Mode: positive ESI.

{"id": 1, "z": "1+", "precursor_mz": 228.1959, "mz": [55.055, 67.055, 69.070, 71.049, 81.070, 83.086, 85.065, 91.054, 93.070, 95.086, 97.065, 97.101, 105.070, 107.086, 109.101, 111.081, 119.086, 123.117, 133.101, 135.117, 137.096, 147.117, 149.133, 151.148, 175.148, 193.159, 211.169, 228.196], "intensity": [0.19, 0.29, 0.20, 0.06, 0.41, 0.44, 0.06, 0.06, 0.13, 1.00, 0.09, 0.30, 0.07, 0.09, 0.60, 0.11, 0.18, 0.08, 0.20, 0.06, 0.08, 0.11, 0.07, 0.10, 0.62, 0.26, 0.07, 0.10], "ann": ["C4H7+ loss of C9H19NO2", "C5H7+ loss of C8H19NO2", "C5H9+ loss of C8H17NO2", "C4H7O+ loss of C9H19NO", "C6H9+ loss of C7H17NO2", "C6H11+ loss of C7H15NO2", "C5H9O+ loss of C8H17NO", "C7H7+ loss of C6H19NO2", "C7H9+ loss of C6H17NO2", "C7H11+ loss of C6H15NO2", "C6H9O+ loss of C7H17NO", "C7H13+ loss of C6H13NO2", "C8H9+ loss of C5H17NO2", "C8H11+ loss of C5H15NO2", "C8H13+ loss of C5H13NO2", "C7H11O+ loss of C6H15NO", "C9H11+ loss of C4H15NO2", "C9H15+ loss of C4H11NO2", "C10H13+ loss of C3H13NO2", "C10H15+ loss of C3H11NO2", "", "C11H15+ loss of C2H11NO2", "C11H17+ loss of C2H9NO2", "C11H19+ loss of C2H7NO2", "C13H19+ loss of 2 H2O + NH3", "C13H21O+ loss of H2O + NH3", "C13H23O2+ loss of NH3", "precursor"]}
Call: Ion formula C13H26NO2+; adduct and structure open. Likely class: Fatty Acyls. Confidence 1.00. Observed at 195 s.

{"id": 2, "z": "1+", "precursor_mz": 255.1589, "mz": [57.070, 83.086, 95.086, 107.086, 109.101, 111.080, 123.117, 125.096, 135.080, 137.096, 139.075, 149.133, 151.112, 151.148, 153.091, 167.143, 175.148, 191.143, 193.159, 195.138, 196.141, 255.159], "intensity": [0.09, 0.02, 0.05, 0.02, 0.18, 0.03, 0.02, 0.04, 0.04, 0.06, 0.13, 0.12, 0.02, 0.12, 0.02, 0.09, 0.02, 0.05, 0.04, 1.00, 0.05, 0.09], "ann": ["C4H9+ loss of C10H14O4", "", "C7H11+ loss of C7H12O4", "", "C8H13+ loss of C6H10O4", "", "", "C8H13O+ loss of C6H10O3", "C9H11O+ loss of C5H12O3", "C9H13O+ loss of C5H10O3", "C8H11O2+ loss of C6H12O2", "C11H17+ loss of C3H6O4", "", "C11H19+ loss of C3H4O4", "", "C11H19O+ loss of C3H4O3", "", "C13H19O+ loss of CH2O2 + H2O", "", "C12H19O2+ loss of C2H4O2", "", "precursor"]}
Call: Ion formula C14H23O4+; adduct and structure open. Confidence 0.99. Observed at 202 s.

{"id": 3, "z": "1+", "precursor_mz": 211.1694, "mz": [55.055, 67.055, 69.070, 71.050, 79.054, 81.034, 81.070, 83.086, 85.065, 91.054, 93.070, 95.086, 97.065, 97.101, 105.070, 107.086, 109.101, 119.086, 133.101, 135.117, 137.096, 147.117, 149.133, 151.149, 175.148, 193.123, 193.159, 211.170], "intensity": [0.30, 0.41, 0.32, 0.12, 0.11, 0.10, 0.50, 0.34, 0.10, 0.16, 0.26, 1.00, 0.15, 0.22, 0.15, 0.16, 0.52, 0.31, 0.35, 0.12, 0.10, 0.18, 0.11, 0.11, 0.63, 0.11, 0.26, 0.14], "ann": ["C4H7+ loss of C9H16O2", "C5H7+ loss of C8H16O2", "C5H9+ loss of C8H14O2", "C4H7O+ loss of C9H16O", "C6H7+ loss of C7H16O2", "C5H5O+ loss of C8H18O", "C6H9+ loss of C7H14O2", "C6H11+ loss of C7H12O2", "C5H9O+ loss of C8H14O", "C7H7+ loss of C6H16O2", "C7H9+ loss of C6H14O2", "C7H11+ loss of C6H12O2", "C6H9O+ loss of C7H14O", "C7H13+ loss of C6H10O2", "C8H9+ loss of C5H14O2", "C8H11+ loss of C5H12O2", "C8H13+ loss of C5H10O2", "", "C10H13+ loss of C3H10O2", "C10H15+ loss of C3H8O2", "C9H13O+ loss of C4H10O", "C11H15+ loss of C2H8O2", "C11H17+ loss of C2H6O2", "C11H19+ loss of C2H4O2", "C13H19+ loss of 2 H2O", "", "C13H21O+ loss of H2O", "precursor"]}
Call: Ion formula C13H23O2+; adduct and structure open. Confidence 1.00. Observed at 200 s.

{"id": 4, "z": "1+", "precursor_mz": 300.2161, "mz": [67.055, 69.070, 81.070, 83.086, 85.065, 89.060, 91.054, 93.070, 95.086, 97.065, 101.060, 102.091, 107.086, 109.101, 111.081, 121.101, 123.117, 133.086, 133.101, 135.117, 147.117, 151.039, 187.075, 193.138, 195.139, 202.108, 265.180, 283.174], "intensity": [0.28, 0.28, 0.63, 0.25, 0.26, 0.60, 0.26, 0.49, 0.62, 0.24, 0.13, 0.34, 0.39, 0.37, 0.27, 0.39, 0.39, 0.28, 0.30, 0.25, 0.13, 1.00, 0.92, 0.34, 0.13, 0.23, 0.29, 0.26], "ann": ["C5H7+", "C5H9+", "C6H9+", "C6H11+", "C5H9O+", "", "C7H7+", "C7H9+", "C7H11+", "C6H9O+", "C5H9O2+ loss of C11H21NO2", "", "C8H11+ loss of C8H19NO4", "C8H13+ loss of C8H17NO4", "C7H11O+ loss of C9H19NO3", "C9H13+ loss of C7H17NO4", "C9H15+ loss of C7H15NO4", "", "C10H13+ loss of C6H17NO4", "C10H15+ loss of C6H15NO4", "C11H15+ loss of C5H15NO4", "C8H7O3+ loss of C8H23NO", "", "", "C12H19O2+ loss of C4H11NO2", "C9H16NO4+ loss of C7H14", "C16H25O3+ loss of H2O + NH3", ""]}
Call: Ion formula C16H30NO4+; adduct and structure open. Confidence 0.99. Observed at 202 s.

{"id": 5, "z": "1+", "precursor_mz": 311.2212, "mz": [55.018, 55.055, 67.055, 71.086, 79.054, 81.070, 83.086, 91.054, 93.070, 95.086, 97.101, 99.081, 107.086, 109.101, 111.081, 119.086, 121.101, 123.081, 133.101, 137.096, 139.112, 149.096, 151.112, 155.107, 177.128, 275.200, 293.211, 311.220], "intensity": [0.19, 0.17, 0.28, 0.44, 0.20, 0.38, 0.25, 0.19, 0.34, 0.51, 0.15, 0.35, 0.19, 0.32, 0.52, 0.29, 0.26, 0.16, 0.20, 0.25, 0.38, 0.17, 0.35, 0.19, 0.20, 0.58, 1.00, 0.48], "ann": ["C3H3O+", "C4H7+", "C5H7+", "C5H11+", "C6H7+", "C6H9+", "C6H11+", "C7H7+", "C7H9+", "C7H11+", "C7H13+", "C6H11O+", "C8H11+", "C8H13+", "C7H11O+", "C9H11+ loss of C9H20O4", "C9H13+ loss of C9H18O4", "C8H11O+ loss of C10H20O3", "C10H13+ loss of C8H18O4", "C9H13O+ loss of C9H18O3", "C9H15O+ loss of C9H16O3", "C10H13O+ loss of C8H18O3", "C10H15O+ loss of C8H16O3", "C9H15O2+ loss of C9H16O2", "C12H17O+ loss of C6H14O3", "C18H27O2+ loss of 2 H2O", "C18H29O3+ loss of H2O", "precursor"]}
Call: Ion formula C18H31O4+; adduct and structure open. Confidence 1.00. Observed at 199 s.

{"id": 6, "z": "1+", "precursor_mz": 408.2225, "mz": [55.055, 59.050, 69.034, 73.065, 83.049, 87.044, 101.060, 102.063, 115.075, 119.070, 155.071, 169.086, 173.081, 187.097, 201.112, 219.123], "intensity": [0.09, 0.21, 0.28, 0.03, 0.17, 0.13, 1.00, 0.02, 0.53, 0.11, 0.03, 0.08, 0.02, 0.05, 0.29, 0.02], "ann": ["C4H7+", "C3H7O+", "C4H5O+", "", "C5H7O+", "C4H7O2+", "C5H9O2+", "", "C6H11O2+", "C5H11O3+", "", "C9H13O3+", "", "C9H15O4+", "C10H17O4+", ""]}
Call: Likely formula C18H30O9 ([M+NH4]+, ion C18H34NO9+). Likely class: Carboxylic acids and derivatives. Confidence 0.94. Observed at 195 s.

{"id": 7, "z": "1+", "precursor_mz": 279.2314, "mz": [55.055, 67.055, 69.070, 79.054, 81.070, 83.086, 91.054, 93.070, 95.086, 97.065, 97.101, 105.070, 107.086, 109.101, 119.086, 121.101, 123.117, 130.065, 133.101, 135.117, 137.133, 147.117, 161.133, 165.128, 179.143, 243.211, 261.221, 279.231], "intensity": [0.09, 0.69, 0.12, 0.10, 1.00, 0.15, 0.06, 0.13, 0.96, 0.07, 0.11, 0.11, 0.11, 0.52, 0.09, 0.21, 0.22, 0.07, 0.10, 0.13, 0.10, 0.12, 0.14, 0.06, 0.06, 0.07, 0.11, 0.20], "ann": ["C4H7+", "C5H7+", "C5H9+", "C6H7+", "C6H9+ loss of C12H22O2", "C6H11+ loss of C12H20O2", "C7H7+ loss of C11H24O2", "C7H9+ loss of C11H22O2", "C7H11+ loss of C11H20O2", "C6H9O+ loss of C12H22O", "C7H13+ loss of C11H18O2", "C8H9+ loss of C10H22O2", "C8H11+ loss of C10H20O2", "C8H13+ loss of C10H18O2", "C9H11+ loss of C9H20O2", "C9H13+ loss of C9H18O2", "C9H15+ loss of C9H16O2", "", "C10H13+ loss of C8H18O2", "C10H15+ loss of C8H16O2", "C10H17+ loss of C8H14O2", "C11H15+ loss of C7H16O2", "C12H17+ loss of C6H14O2", "C11H17O+ loss of C7H14O", "C12H19O+ loss of C6H12O", "C18H27+ loss of 2 H2O", "C18H29O+ loss of H2O", "precursor"]}
Call: Ion formula C18H31O2+; adduct and structure open. Likely class: Fatty Acyls. Possibly formed in the source. Confidence 1.00. Observed at 202 s.

{"id": 8, "z": "1+", "precursor_mz": 480.2437, "mz": [59.050, 69.034, 87.044, 101.060, 119.070, 155.070, 173.081, 187.097, 273.133], "intensity": [0.25, 0.30, 0.33, 1.00, 0.07, 0.08, 0.06, 0.31, 0.06], "ann": ["C3H7O+", "C4H5O+", "C4H7O2+", "C5H9O2+", "C5H11O3+", "C8H11O3+", "C8H13O4+", "C9H15O4+", "C13H21O6+"]}
Call: Likely formula C21H34O11 ([M+NH4]+, ion C21H38NO11+). Likely class: Carboxylic acids and derivatives. Confidence 0.99. Observed at 197 s.
Ranked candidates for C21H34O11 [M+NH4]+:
- COC(=O)CC(C)OC(=O)CC(C)OC(=O)CC(C)OC(=O)CC(C)OC(=O)CC(C)O (in silico) (12%)
- COC(C)CC(=O)OC(C)CC(=O)OC(C)CC(=O)OC(C)CC(=O)OC(C)CC(=O)O (in silico) (5%)
- other (83%)

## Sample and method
Source given for the study: environmental samples
MS platform: Q Exactive
Preparation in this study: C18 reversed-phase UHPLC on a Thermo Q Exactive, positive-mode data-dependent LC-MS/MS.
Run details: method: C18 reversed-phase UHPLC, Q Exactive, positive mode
Project: EMP 500 Metabolomics
